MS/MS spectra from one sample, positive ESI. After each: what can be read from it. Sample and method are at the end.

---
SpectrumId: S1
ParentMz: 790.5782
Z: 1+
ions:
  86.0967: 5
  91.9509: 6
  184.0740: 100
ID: ether phosphatidylcholine; PC O-38:7; C46H80NO7P; [M+H]+. Eluted at 8.5 min. Energy setting: 27.5.
Fragment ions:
  86.0967 = C5H12N+
  184.0740 = C5H15NO4P+

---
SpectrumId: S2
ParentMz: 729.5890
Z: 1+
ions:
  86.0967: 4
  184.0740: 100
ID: Lipid SM 36:2;O2 (C41H81N2O6P, [M+H]+); chains and positions are not fixed. Eluted at 8.8 min. Energy setting: 27.5.
Fragment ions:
  86.0967 = C5H12N+
  184.0740 = C5H15NO4P+

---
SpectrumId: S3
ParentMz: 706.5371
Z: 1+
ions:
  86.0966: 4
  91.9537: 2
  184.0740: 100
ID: Level 3: PC 30:0 | C38H76NO8P | [M+H]+. Eluted at 8.8 min. Energy setting: 27.5.
Fragment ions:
  184.0740 = C5H15NO4P+

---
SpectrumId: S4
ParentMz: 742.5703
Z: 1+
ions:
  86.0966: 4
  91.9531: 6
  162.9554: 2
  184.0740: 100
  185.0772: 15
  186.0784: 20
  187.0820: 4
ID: Level 3: PC O-34:3 | C42H80NO7P | [M+H]+. Eluted at 8.7 min. Energy setting: 27.5.
Fragment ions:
  86.0966 = C5H12N+
  184.0740 = C5H15NO4P+

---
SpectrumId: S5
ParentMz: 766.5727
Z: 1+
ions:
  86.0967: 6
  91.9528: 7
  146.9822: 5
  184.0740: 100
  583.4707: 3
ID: Composition C44H81NO7P+; not identified further. Likely class: Glycerophospholipids. Eluted at 8.4 min. Energy setting: 27.5.
Fragment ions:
  86.0967 = C5H12N+
  184.0740 = C5H15NO4P+

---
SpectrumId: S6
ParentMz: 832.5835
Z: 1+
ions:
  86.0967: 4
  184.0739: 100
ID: Level 3: PC 40:7 | C48H82NO8P | [M+H]+. Eluted at 8.7 min. Energy setting: 27.5.
Fragment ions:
  86.0967 = C5H12N+
  184.0739 = C5H15NO4P+

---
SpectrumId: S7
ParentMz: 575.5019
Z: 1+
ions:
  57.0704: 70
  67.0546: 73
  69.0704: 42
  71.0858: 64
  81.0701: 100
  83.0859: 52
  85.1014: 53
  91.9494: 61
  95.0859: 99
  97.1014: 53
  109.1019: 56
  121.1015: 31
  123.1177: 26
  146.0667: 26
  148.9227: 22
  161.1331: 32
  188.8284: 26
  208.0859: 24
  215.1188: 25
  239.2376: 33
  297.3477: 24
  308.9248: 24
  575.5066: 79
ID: Composition C37H67O4+; not identified further. Eluted at 8.8 min. Energy setting: 27.5.
Fragment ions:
  57.0704 = C4H9+
  67.0546 = C5H7+
  69.0704 = C5H9+
  71.0858 = C5H11+
  81.0701 = C6H9+
  83.0859 = C6H11+
  85.1014 = C6H13+
  95.0859 = C7H11+
  97.1014 = C7H13+
  109.1019 = C8H13+
  121.1015 = C9H13+
  123.1177 = C9H15+
  161.1331 = C12H17+
  239.2376 = C16H31O+
  575.5066 = precursor

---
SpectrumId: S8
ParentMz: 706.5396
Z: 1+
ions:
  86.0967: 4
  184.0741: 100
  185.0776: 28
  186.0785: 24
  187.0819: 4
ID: Ion C38H77NO8P+, likely [M+H]+ of C38H76NO8P; structure open. Likely class: Glycerophospholipids. Eluted at 8.4 min. Energy setting: 27.5.
Fragment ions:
  184.0741 = C5H15NO4P+

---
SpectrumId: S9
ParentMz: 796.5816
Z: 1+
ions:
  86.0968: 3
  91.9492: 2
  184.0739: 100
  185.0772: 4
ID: Composition C45H83NO8P+; not identified further. Likely class: Glycerophospholipids. Eluted at 8.7 min. Energy setting: 27.5.
Fragment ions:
  184.0739 = C5H15NO4P+

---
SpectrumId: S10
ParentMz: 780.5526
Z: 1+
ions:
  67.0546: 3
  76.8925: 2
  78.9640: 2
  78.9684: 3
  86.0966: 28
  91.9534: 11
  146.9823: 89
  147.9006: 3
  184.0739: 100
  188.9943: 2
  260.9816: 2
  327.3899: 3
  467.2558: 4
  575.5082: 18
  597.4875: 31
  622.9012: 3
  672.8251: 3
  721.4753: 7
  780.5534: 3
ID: Composition C42H80NNaO8P+; not identified further. Likely class: Glycerophospholipids. This ion alone may not settle the call. Eluted at 8.8 min. Energy setting: 27.5.
Fragment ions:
  86.0966 = C5H12N+
  146.9823 = C2H5NaO4P+
  467.2558 = C23H41NaO6P+
  721.4753 = C39H71NaO8P+ loss of C3H9N
  780.5534 = precursor

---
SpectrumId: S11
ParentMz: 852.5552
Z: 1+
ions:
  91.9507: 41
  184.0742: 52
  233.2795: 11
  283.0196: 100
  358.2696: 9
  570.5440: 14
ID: [M+H]+ of PC 42:11, C50H78NO8P (rule-based lipid annotation). Eluted at 8.4 min. Energy setting: 27.5.
Fragment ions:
  184.0742 = C5H15NO4P+

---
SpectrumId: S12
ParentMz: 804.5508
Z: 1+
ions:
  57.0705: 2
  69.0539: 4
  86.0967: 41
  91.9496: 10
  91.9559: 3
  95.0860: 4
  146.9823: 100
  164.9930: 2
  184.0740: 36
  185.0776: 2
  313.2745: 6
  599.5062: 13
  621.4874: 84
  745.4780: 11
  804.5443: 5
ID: Ion C44H80NNaO8P+, likely [M+Na]+ of C44H80NO8P; structure open. Likely class: Glycerophospholipids. Eluted at 8.7 min. Energy setting: 27.5.
Fragment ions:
  86.0967 = C5H12N+
  146.9823 = C2H5NaO4P+
  313.2745 = C19H37O3+
  745.4780 = C41H71NaO8P+ loss of C3H9N

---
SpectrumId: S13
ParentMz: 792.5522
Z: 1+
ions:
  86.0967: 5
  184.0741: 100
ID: Best ion formula, uncertain: C45H79NO8P+. Eluted at 8.7 min. Energy setting: 27.5.
Fragment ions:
  86.0967 = C5H12N+
  184.0741 = C5H15NO4P+

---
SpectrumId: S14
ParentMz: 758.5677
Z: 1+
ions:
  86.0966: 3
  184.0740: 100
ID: Lipid PC 34:2 (C42H80NO8P, [M+H]+); chains and positions are not fixed. Eluted at 8.7 min. Energy setting: 27.5.
Fragment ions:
  184.0740 = C5H15NO4P+

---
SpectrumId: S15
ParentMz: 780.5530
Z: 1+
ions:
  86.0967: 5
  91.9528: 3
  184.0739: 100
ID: Ion C44H79NO8P+, likely [M+H]+ of C44H78NO8P; structure open. Likely class: Glycerophospholipids. Eluted at 8.4 min. Energy setting: 27.5.
Fragment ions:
  86.0967 = C5H12N+
  184.0739 = C5H15NO4P+

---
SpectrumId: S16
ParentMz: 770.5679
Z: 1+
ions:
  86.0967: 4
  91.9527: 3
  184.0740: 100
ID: Composition C43H81NO8P+; not identified further. Likely class: Glycerophospholipids. Eluted at 8.6 min. Energy setting: 27.5.
Fragment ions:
  184.0740 = C5H15NO4P+

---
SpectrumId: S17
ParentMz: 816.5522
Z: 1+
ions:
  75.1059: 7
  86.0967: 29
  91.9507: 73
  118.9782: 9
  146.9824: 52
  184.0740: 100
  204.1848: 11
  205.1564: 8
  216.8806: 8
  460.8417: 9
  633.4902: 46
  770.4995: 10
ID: Composition C45H80NNaO8P+; not identified further. This ion alone may not settle the call. Eluted at 8.7 min. Energy setting: 27.5.
Fragment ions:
  86.0967 = C5H12N+
  146.9824 = C2H5NaO4P+
  205.1564 = C12H22NaO+

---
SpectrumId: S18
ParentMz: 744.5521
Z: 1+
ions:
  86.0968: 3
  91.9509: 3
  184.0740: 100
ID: Ion C41H79NO8P+, likely [M+H]+ of C41H78NO8P; structure open. Likely class: Glycerophospholipids. Eluted at 8.4 min. Energy setting: 27.5.
Fragment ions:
  184.0740 = C5H15NO4P+

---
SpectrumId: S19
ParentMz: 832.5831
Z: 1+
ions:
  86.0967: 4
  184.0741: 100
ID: Ion C48H83NO8P+, likely [M+H]+ of C48H82NO8P; structure open. Likely class: Glycerophospholipids. Eluted at 8.4 min. Energy setting: 27.5.
Fragment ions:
  86.0967 = C5H12N+
  184.0741 = C5H15NO4P+

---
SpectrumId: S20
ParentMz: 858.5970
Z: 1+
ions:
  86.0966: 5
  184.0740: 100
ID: Ion C50H85NO8P+, likely [M+H]+ of C50H84NO8P; structure open. Likely class: Glycerophospholipids. Eluted at 8.8 min. Energy setting: 27.5.
Fragment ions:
  86.0966 = C5H12N+
  184.0740 = C5H15NO4P+

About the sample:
Mass spectrometer: Thermo Q Exactive Orbitrap
This injection: run type: pooled QC; chromatography: Reversed phase; Thermo Acclaim C30 (150 x 2.1mm,3um); material: Blood (plasma)
Project: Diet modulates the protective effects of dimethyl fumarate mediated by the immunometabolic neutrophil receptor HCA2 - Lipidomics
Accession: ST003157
